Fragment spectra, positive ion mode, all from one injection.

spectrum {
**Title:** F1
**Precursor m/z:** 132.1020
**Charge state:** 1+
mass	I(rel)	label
86.0961	100	C5H12N+ (loss of CH2O2)
90.9473	8
108.0098	12
112.0174	12
113.9630	6
122.0188	6
132.1026	74	C6H14NO2+ precursor
}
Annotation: C6H14NO2+; most likely C6H13NO2 as [M+H]+. No structure assigned. Likely class: Carboxylic acids and derivatives. Estimated probability 0.99. RT 454 s.
Structure candidates for C6H13NO2 [M+H]+, most likely first: Isoleucine, CCC(C)C(N)C(=O)O 0.21; Leucine, CC(C)CC(N)C(=O)O 0.05; other 0.74

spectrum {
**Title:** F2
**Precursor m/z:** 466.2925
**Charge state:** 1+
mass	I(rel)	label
95.0814	2
184.0719	3
271.1193	3
325.2742	100	C20H37O3+ (loss of C2H8NO4P)
326.2740	14
463.3078	3
464.3349	4
466.2913	14	C22H45NO7P+ precursor
}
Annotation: [M+H]+ of LPE 17:1, C22H44NO7P (rule-based lipid annotation). RT 429 s.

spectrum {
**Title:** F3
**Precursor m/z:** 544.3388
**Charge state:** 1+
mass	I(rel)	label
104.1068	11	C5H14NO+
125.0005	9	C2H6O4P+
184.0736	100	C5H15NO4P+
185.0763	4
483.2441	3
526.3257	4
542.3292	6
544.3397	54	C28H51NO7P+ precursor
}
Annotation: lysophosphatidylcholine; LPC 20:4; C28H50NO7P; [M+H]+. RT 444 s.

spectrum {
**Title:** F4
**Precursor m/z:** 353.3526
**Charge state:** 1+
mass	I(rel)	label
81.0713	3
84.0787	3
86.0964	7	C5H12N+
89.1078	3	C4H13N2+
182.1458	3
183.1555	5
184.0762	4
247.2487	3
249.0858	3
263.2414	4
264.2453	3
265.2601	6
287.6934	3
290.3020	4
329.1743	4
336.2703	4
336.3270	72	C22H42NO+ (loss of NH3)
337.2744	5
337.3282	14
340.1777	3
351.7487	5
353.3524	100	C22H45N2O+ precursor
}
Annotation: C22H45N2O+; most likely C22H44N2O as [M+H]+. No structure assigned. Estimated probability 0.97. RT 457 s.

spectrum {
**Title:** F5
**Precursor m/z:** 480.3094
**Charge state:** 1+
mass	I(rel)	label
83.0868	3
97.1017	5	C7H13+
121.0984	3
135.1175	2
149.1291	2
247.2444	4
265.2584	3
308.2878	2
337.2766	12
338.2807	3
339.2117	2
339.2913	100
340.2923	34
341.2948	4
462.3042	3
478.3000	10
480.3094	14	C23H47NO7P+ precursor
}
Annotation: Lipid: LPE 18:1 (C23H46NO7P, [M+H]+). RT 448 s.

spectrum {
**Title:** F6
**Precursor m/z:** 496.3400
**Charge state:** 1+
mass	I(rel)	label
86.0976	3
124.9996	8	C2H6O4P+
184.0737	100	C5H15NO4P+
185.0779	5
313.2745	4
494.3236	3
496.3393	52	C24H51NO7P+ precursor
}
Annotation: Composition C24H51NO7P+; not identified further. Likely class: Glycerophospholipids. Estimated probability 0.99. RT 437 s.

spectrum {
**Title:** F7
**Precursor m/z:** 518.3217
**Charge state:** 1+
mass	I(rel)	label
86.0961	6	C5H12N+
104.1073	37	C5H14NO+
105.1105	3
146.9821	11	C2H5NaO4P+
184.0730	12
313.2755	9
314.2782	3
415.2133	1
459.2487	71	C21H41NaO7P+ (loss of C3H9N)
460.2533	14
461.2538	3
478.3313	2
515.3156	7
515.8147	5
516.3167	3
518.3207	100	C24H50NNaO7P+ precursor
}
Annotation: Tentative: LPC 16:0 (C24H50NO7P, [M+Na]+). (lysophosphatidylcholine). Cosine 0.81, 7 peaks. RT 448 s.

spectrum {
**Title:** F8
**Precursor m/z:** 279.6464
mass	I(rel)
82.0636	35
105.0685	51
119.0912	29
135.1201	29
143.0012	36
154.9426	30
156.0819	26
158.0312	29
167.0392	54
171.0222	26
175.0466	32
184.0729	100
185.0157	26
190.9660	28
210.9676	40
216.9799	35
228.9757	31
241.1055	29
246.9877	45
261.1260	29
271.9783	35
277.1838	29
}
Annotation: Unknown. RT 433 s.

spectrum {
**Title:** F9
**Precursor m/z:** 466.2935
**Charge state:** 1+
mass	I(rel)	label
81.0706	3
104.1061	7	C5H14NO+
130.0505	3
135.1201	5
155.0109	4	C3H8O5P+
173.0229	4
184.0739	5	C5H15NO4P+
216.0614	6
233.2250	3
294.2842	8
299.2021	2
325.2046	4
325.2734	100	C20H37O3+ (loss of C2H8NO4P)
326.2760	18
387.2770	3
405.2452	5
428.3565	3
448.2813	19	C22H43NO6P+ (loss of H2O)
449.2643	3
464.2564	3
464.3122	5
466.2916	44	C22H45NO7P+ precursor
}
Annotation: Composition C22H45NO7P+; not identified further. Likely class: Glycerophospholipids. Estimated probability 1.00. RT 438 s.

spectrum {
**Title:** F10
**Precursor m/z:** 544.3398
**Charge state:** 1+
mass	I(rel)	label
86.0958	4
104.1067	19	C5H14NO+
124.9994	8	C2H6O4P+
184.0738	100	C5H15NO4P+
185.0769	6
337.2718	2
483.2470	14
484.2545	5
526.3301	4
542.3209	29
544.3395	100	C28H51NO7P+ precursor
}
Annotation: Fragments are those of a lysophosphatidylcholine. Mass fits LPC 20:4, C28H50NO7P, as [M+H]+. Double-bond position and branching are not determined. RT 431 s.

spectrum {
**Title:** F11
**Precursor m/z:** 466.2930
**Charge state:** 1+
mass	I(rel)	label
75.0822	3
81.0706	3
83.0861	3
86.0955	2
95.0857	5	C7H11+
98.9821	4
121.1027	3
122.0233	3
155.0137	4
184.0735	6	C5H15NO4P+
216.0633	8	C5H15NO6P+
294.2821	10
295.2841	3
325.2744	100	C20H37O3+ (loss of C2H8NO4P)
326.2753	20
405.2402	6	C20H38O6P+ (loss of C2H7NO)
447.2829	3
448.2850	14
463.3051	4
463.8019	3
464.3345	6
466.2925	69	C22H45NO7P+ precursor
}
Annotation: Composition C22H45NO7P+; not identified further. Likely class: Glycerophospholipids. Estimated probability 1.00. RT 437 s.

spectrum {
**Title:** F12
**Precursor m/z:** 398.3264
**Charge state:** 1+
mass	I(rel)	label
74.9713	1
85.0281	23	C4H5O2+
86.0332	2
116.9781	1
135.1196	2
144.1007	4
189.1681	1
195.1716	1
198.0663	1
209.0094	1
249.2235	1
279.2407	1
294.1264	1
339.2509	7
365.6920	1
379.3245	2
381.2386	1
381.2737	1
389.7607	1
396.2798	6
396.3067	6
398.3282	100	C23H44NO4+ precursor
}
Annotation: [M+H]+ of CAR 16:1, C23H43NO4 (rule-based lipid annotation). RT 444 s.

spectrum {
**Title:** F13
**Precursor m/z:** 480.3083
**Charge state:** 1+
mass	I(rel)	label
135.1163	3
265.2498	2
308.2926	2
337.2730	6	C21H37O3+ (loss of C2H10NO4P)
339.2902	100	C21H39O3+ (loss of C2H8NO4P)
340.2923	16
341.3032	3
478.2951	3
480.3104	11	C23H47NO7P+ precursor
}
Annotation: LPE 18:1, C23H46NO7P, [M+H]+; lysophosphatidylethanolamine by its class-specific fragments. RT 449 s.

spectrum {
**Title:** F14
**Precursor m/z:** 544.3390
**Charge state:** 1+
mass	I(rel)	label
93.0720	5
104.1062	13	C5H14NO+
124.9990	5
135.1174	3
146.9802	14
162.1120	3
164.9921	4	C2H7NaO5P+
184.0739	100
186.0820	7
195.1164	3
209.0530	3
279.1047	3
325.1343	3
339.2893	5	C21H39O3+
485.2649	9	C23H43NaO7P+ (loss of C3H9N)
486.2679	4
522.3561	4
541.2667	3
541.3646	8
542.3141	7
542.3699	8
544.3368	65	C26H52NNaO7P+ precursor
}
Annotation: Composition C26H52NNaO7P+; not identified further. Likely class: Glycerophospholipids. Estimated probability 0.95. RT 458 s.

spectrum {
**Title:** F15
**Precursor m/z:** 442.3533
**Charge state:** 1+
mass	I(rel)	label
85.0287	11	C4H5O2+
95.0860	5	C7H11+
126.1287	3
128.0735	5
130.0491	2	C5H8NO3+
135.1163	4	C10H15+
144.1032	6
145.0506	6
147.1113	4
162.0430	4
167.1552	3
184.0777	3
197.1293	2
224.0397	3
245.2331	4
252.0544	4
260.9819	3
339.1602	3
423.2732	3
439.7277	3
440.3343	19
442.3553	100	C25H48NO5+ precursor
}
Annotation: acylcarnitine; CAR 18:1;O; C25H47NO5; [M+H]+. The places of the oxygens and of any double bond are not determined. RT 441 s.

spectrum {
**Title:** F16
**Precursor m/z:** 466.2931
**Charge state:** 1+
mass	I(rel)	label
86.0973	2
97.0997	2
122.0242	3
125.1307	2
139.1089	4
163.1514	2
185.0692	2
201.1480	2
216.0623	5	C5H15NO6P+
260.1967	2
289.1176	2
294.2840	4
325.2725	100	C20H37O3+ (loss of C2H8NO4P)
326.2791	11
345.2455	2
456.2646	2
464.2490	2
464.2846	2
464.3320	3
466.2899	8	C22H45NO7P+ precursor
}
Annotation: lysophosphatidylethanolamine; LPE 17:1; C22H44NO7P; [M+H]+. RT 430 s.

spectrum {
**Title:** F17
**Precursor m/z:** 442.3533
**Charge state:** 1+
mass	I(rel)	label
85.0279	16	C4H5O2+
109.0991	2
111.0806	2	C7H11O+
123.0787	2
135.1186	3
144.1012	2	C7H14NO2+
145.0499	6	C6H9O4+
168.8371	2
184.0604	2	C8H10NO4+
185.1265	2
201.1492	2	C11H21O3+
204.1164	3
227.1331	2
235.1067	2
254.2025	2
293.1836	2
399.2468	3
404.3109	2
409.7743	2
415.2126	2
440.3401	19
442.3540	100	C25H48NO5+ precursor
}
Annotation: [M+H]+ of CAR 18:1;O, C25H47NO5 (rule-based lipid annotation). RT 439 s.

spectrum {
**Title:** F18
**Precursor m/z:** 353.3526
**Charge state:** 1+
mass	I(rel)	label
81.0678	5
83.0862	4	C6H11+
89.1069	3	C4H13N2+
96.0789	3
109.0985	4
160.9732	3
183.1341	3
218.0752	3
226.1230	4
243.2106	3
258.1026	3
261.2206	3
265.2473	10
293.1387	3
310.7050	4
333.1331	4
333.2780	3
336.3253	62	C22H42NO+ (loss of NH3)
337.3305	18
338.3286	5
343.2560	3
353.3547	100	C22H45N2O+ precursor
}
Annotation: C22H45N2O+; most likely C22H44N2O as [M+H]+. No structure assigned. Likely class: Fatty Acyls. Estimated probability 0.99. RT 456 s.

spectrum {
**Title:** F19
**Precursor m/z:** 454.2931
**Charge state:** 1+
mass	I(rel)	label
179.0489	2
216.0632	5	C5H15NO6P+
282.2802	10	C18H36NO+ (loss of C3H9O6P)
313.2741	100	C19H37O3+ (loss of C2H8NO4P)
314.2781	14
393.2401	9	C19H38O6P+ (loss of C2H7NO)
436.2835	26	C21H43NO6P+ (loss of H2O)
437.2849	6
454.2924	92	C21H45NO7P+ precursor
}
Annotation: Fragments are those of a lysophosphatidylethanolamine. Mass fits LPE 16:0, C21H44NO7P, as [M+H]+. Branching and the place of the chain on the backbone are not determined. RT 444 s.

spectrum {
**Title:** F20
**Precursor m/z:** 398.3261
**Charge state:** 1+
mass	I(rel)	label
83.0853	2	C6H11+
85.0287	31	C4H5O2+
87.0300	1
109.1055	1
110.1026	1
127.0791	1
129.0990	1
144.0998	2
177.1603	1
220.2184	1
253.2322	1
255.1692	1
296.2988	2
297.2939	1
301.9046	1
310.2816	1
339.2553	5
346.1782	2
379.7097	1
383.3295	3
396.2995	5
398.3271	100	C23H44NO4+ precursor
}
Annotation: Composition C23H44NO4+; not identified further. Likely class: Fatty Acyls. Estimated probability 0.99. RT 443 s.

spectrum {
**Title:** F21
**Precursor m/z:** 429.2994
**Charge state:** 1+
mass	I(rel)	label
104.0513	6
131.0848	10	C10H11+
137.0964	7	C9H13O+
165.0907	9	C10H13O2+
169.1012	7	C13H13+
173.0947	11
183.1158	13	C14H15+
210.1368	8
213.1310	10
237.1695	8
249.1617	7
267.1725	8
268.1734	7
269.1910	7	C19H25O+ (loss of C8H16O3)
275.2011	12	C18H27O2+ (loss of C9H14O2)
353.2488	23	C24H33O2+ (loss of C3H8O2)
365.2786	8
393.2804	20	C27H37O2+ (loss of 2 H2O)
411.2883	57	C27H39O3+ (loss of H2O)
412.2939	31
413.2850	8
429.3008	100	C27H41O4+ precursor
}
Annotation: Composition C27H41O4+; not identified further. Estimated probability 0.97. RT 436 s.

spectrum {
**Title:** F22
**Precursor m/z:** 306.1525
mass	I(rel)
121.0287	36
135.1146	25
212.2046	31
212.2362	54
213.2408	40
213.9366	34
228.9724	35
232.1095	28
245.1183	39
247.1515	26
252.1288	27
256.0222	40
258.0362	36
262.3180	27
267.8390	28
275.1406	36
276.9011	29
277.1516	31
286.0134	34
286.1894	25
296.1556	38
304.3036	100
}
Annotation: No annotation. RT 451 s.

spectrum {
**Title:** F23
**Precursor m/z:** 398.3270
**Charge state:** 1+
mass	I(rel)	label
75.0597	2
81.0692	3	C6H9+
85.0281	19	C4H5O2+
95.0856	3	C7H11+
121.1007	2	C9H13+
125.0982	3
139.1124	2	C9H15O+
144.1009	2	C7H14NO2+
149.1367	2
151.1532	2
209.2368	2
210.8336	2
222.1299	2
271.2313	2
283.1923	2
296.2926	3
304.8109	2
339.2552	10
389.2589	2
394.2355	2
396.3028	9
398.3269	100	C23H44NO4+ precursor
}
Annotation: Fragments are those of a acylcarnitine. Mass fits CAR 16:1, C23H43NO4, as [M+H]+. RT 442 s.

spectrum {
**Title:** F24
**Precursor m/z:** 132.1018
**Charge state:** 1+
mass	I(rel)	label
86.0956	70	C5H12N+ (loss of CH2O2)
88.0007	9
90.9455	7
121.9550	7
132.1021	100	C6H14NO2+ precursor
}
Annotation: C6H14NO2+; most likely C6H13NO2 as [M+H]+. No structure assigned. Likely class: Carboxylic acids and derivatives. Estimated probability 0.97. RT 429 s.
Structure candidates for C6H13NO2 [M+H]+, most likely first: Isoleucine, CCC(C)C(N)C(=O)O 0.30; Leucine, CC(C)CC(N)C(=O)O 0.05; other 0.65

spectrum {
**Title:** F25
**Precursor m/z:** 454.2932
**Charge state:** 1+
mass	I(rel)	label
179.0494	2
216.0634	6	C5H15NO6P+
282.2787	10	C18H36NO+ (loss of C3H9O6P)
283.2827	2
313.2740	100	C19H37O3+ (loss of C2H8NO4P)
314.2773	19
315.2811	3
393.2384	6	C19H38O6P+ (loss of C2H7NO)
436.2824	28	C21H43NO6P+ (loss of H2O)
437.2849	5
454.2925	77	C21H45NO7P+ precursor
}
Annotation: Lipid: LPE 16:0 (C21H44NO7P, [M+H]+). The spectrum gives chain length, not branching or attachment site. RT 447 s.

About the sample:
Organism: Mus musculus
Mass spectrometer: maXis
Extract: ethanol-water (9:1)
Time: 11 months
Antibiotics: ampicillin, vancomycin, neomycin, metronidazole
Health: NASH, obesity, HCC, ABX
Treatment: high-fat diet
Material: feces
Method: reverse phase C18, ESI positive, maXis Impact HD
Strain: C57Bl/6
Dataset: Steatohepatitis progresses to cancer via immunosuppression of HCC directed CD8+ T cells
